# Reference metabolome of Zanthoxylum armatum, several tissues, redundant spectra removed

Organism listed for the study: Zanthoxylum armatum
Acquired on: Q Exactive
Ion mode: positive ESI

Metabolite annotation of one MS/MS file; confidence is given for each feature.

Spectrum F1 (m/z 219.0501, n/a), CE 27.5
61.029 19 C2H5O2+
71.014 33 C3H3O2+
75.045 51 C3H7O2+
87.045 17 C4H7O2+
98.976 12
103.039 57 C4H7O3+
131.034 14 C5H7O4+ loss of C3H4O3
159.029 100 C6H7O5+ loss of C2H4O2
203.144 9
219.050 13 C8H11O7+ (precursor)
Assignment: Ion C8H11O7+, likely [M+H]+ of C8H10O7; structure open.

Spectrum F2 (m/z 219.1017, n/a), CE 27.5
129.070 31 C10H9+ loss of C3H6O3
131.086 28 C10H11+ loss of C3H4O3
141.070 26 C11H9+ loss of C2H6O3
157.065 17 C11H9O+ loss of C2H6O2
158.073 17 C11H10O+•
159.081 20 C11H11O+ loss of C2H4O2
174.068 57 C11H10O2+•
189.091 78 C12H13O2+ loss of CH2O
201.091 32 C13H13O2+ loss of H2O
219.102 100 C13H15O3+ (precursor)
Assignment: Composition C13H15O3+; not identified further.

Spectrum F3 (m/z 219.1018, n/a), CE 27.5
131.049 8 C9H7O+ loss of C4H8O2
151.076 14 C9H11O2+ loss of C4H4O
157.065 9 C11H9O+ loss of C2H6O2
158.073 22 C11H10O+•
159.044 16 C10H7O2+ loss of C3H8O
161.060 8 C10H9O2+ loss of C3H6O
174.068 55 C11H10O2+•
189.091 100 C12H13O2+ loss of CH2O
201.091 45 C13H13O2+ loss of H2O
219.102 6 C13H15O3+ (precursor)
Assignment: Composition C13H15O3+; not identified further.

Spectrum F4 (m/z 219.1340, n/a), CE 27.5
60.045 100 C2H6NO+
86.097 67 C5H12N+
98.976 33
116.986 10
132.102 56 C6H14NO2+ loss of C3H5NO2
173.129 31 C8H17N2O2+ loss of CH2O2
201.124 7 C9H17N2O3+ loss of H2O
219.134 14 C9H19N2O4+ (precursor)
Assignment: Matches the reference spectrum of Serylleucine. Formula C9H18N2O4, ion [M+H]+, structure CC(C)CC(NC(=O)C(N)CO)C(=O)O. A positional isomer or stereoisomer could give the same spectrum.

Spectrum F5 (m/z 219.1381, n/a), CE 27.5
162.068 10 C10H10O2+•
173.096 16 C12H13O+ loss of C2H6O
174.068 10
176.083 15 C11H12O2+•
177.091 24 C11H13O2+ loss of C3H6
188.120 19 C13H16O+•
189.091 19 C12H13O2+ loss of C2H6
190.099 12 C12H14O2+•
191.107 9 C12H15O2+ loss of C2H4
219.138 100 C14H19O2+ (precursor)
Assignment: Composition C14H19O2+; not identified further.

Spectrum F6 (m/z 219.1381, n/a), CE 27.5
161.060 8 C10H9O2+ loss of C4H10
162.068 10 C10H10O2+•
173.096 17 C12H13O+ loss of C2H6O
175.075 7 C11H11O2+ loss of C3H8
176.084 14 C11H12O2+•
177.091 26 C11H13O2+ loss of C3H6
188.120 16 C13H16O+•
189.091 11 C12H13O2+ loss of C2H6
190.099 13 C12H14O2+•
219.138 100 C14H19O2+ (precursor)
Assignment: Composition C14H19O2+; not identified further.

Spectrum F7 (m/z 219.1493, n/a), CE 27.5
60.082 6 C3H10N+
132.081 5 C9H10N+ loss of C4H9NO
160.076 100 C10H10NO+ loss of C3H9N
219.149 9 C13H19N2O+ (precursor)
Assignment: Composition C13H19N2O+; not identified further. Likely class: Indoles and derivatives.
Candidates for C13H19N2O [M]+, with the chance of each: Cinobufotenine, C[N+](C)(C)CCc1c[nH]c2ccc(O)cc12: 0.30 | 2-(4-hydroxy-1H-indol-3-yl)ethyl-trimethylazanium, C[N+](C)(C)CCc1c[nH]c2cccc(O)c12: 0.04 | other: 0.66

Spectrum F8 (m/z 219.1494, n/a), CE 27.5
60.082 6 C3H10N+
132.081 5 C9H10N+ loss of C4H9NO
160.076 100 C10H10NO+ loss of C3H9N
219.149 8 C13H19N2O+ (precursor)
Assignment: Composition C13H19N2O+; not identified further.
Candidates for C13H19N2O [M]+, with the chance of each: Cinobufotenine, C[N+](C)(C)CCc1c[nH]c2ccc(O)cc12: 0.30 | 2-(4-hydroxy-1H-indol-3-yl)ethyl-trimethylazanium, C[N+](C)(C)CCc1c[nH]c2cccc(O)c12: 0.04 | other: 0.66

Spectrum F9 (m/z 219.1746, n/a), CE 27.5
58.066 31
81.071 23 C6H9+
91.055 27 C7H7+
93.071 17 C7H9+
105.070 63 C8H9+
131.086 25 C10H11+ loss of C5H12O
133.101 100 C10H13+ loss of C5H10O
174.068 19
189.091 27
219.175 48 C15H23O+ (precursor)
Assignment: Composition C15H23O+; not identified further.

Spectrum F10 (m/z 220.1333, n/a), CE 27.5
69.071 100 C5H9+
121.065 18 C8H9O+ loss of C5H9NO
135.068 6
152.071 19 C8H10NO2+ loss of C5H8
164.071 30 C9H10NO2+ loss of C4H8
189.087 12
205.159 9
Assignment: Ion C13H18NO2+, likely [M+H]+ of C13H17NO2; structure open.

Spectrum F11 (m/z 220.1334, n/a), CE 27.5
58.066 10 C3H8N+
69.071 100 C5H9+
121.065 17 C8H9O+ loss of C5H9NO
135.068 6
146.060 5 C9H8NO+ loss of C4H10O
147.068 5
152.071 20 C8H10NO2+ loss of C5H8
164.071 42 C9H10NO2+ loss of C4H8
205.159 9
Assignment: Ion C13H18NO2+, likely [M+H]+ of C13H17NO2; structure open.

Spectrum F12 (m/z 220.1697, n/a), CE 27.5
118.066 8 C8H8N+
132.081 2 C9H10N+ loss of C5H12O
133.089 1
146.096 2 C10H12N+ loss of C4H10O
162.091 5 C10H12NO+ loss of C4H10
176.108 3 C11H14NO+ loss of C3H8
176.144 25 C12H18N+ loss of C2H4O
177.115 1
190.123 2 C12H16NO+ loss of C2H6
220.170 100 C14H22NO+ (precursor)
Assignment: Ion C14H22NO+, likely [M+H]+ of C14H21NO; structure open.
Candidates for C14H21NO [M+H]+, with the chance of each: 4-(4-butylphenyl)morpholine, CCCCc1ccc(N2CCOCC2)cc1: 0.14 | 4-[4-(2-methylpropyl)phenyl]morpholine, CC(C)Cc1ccc(N2CCOCC2)cc1: 0.05 | 4-[3-(2-methylpropyl)phenyl]morpholine, CC(C)Cc1cccc(N2CCOCC2)c1: 0.04 | other: 0.77
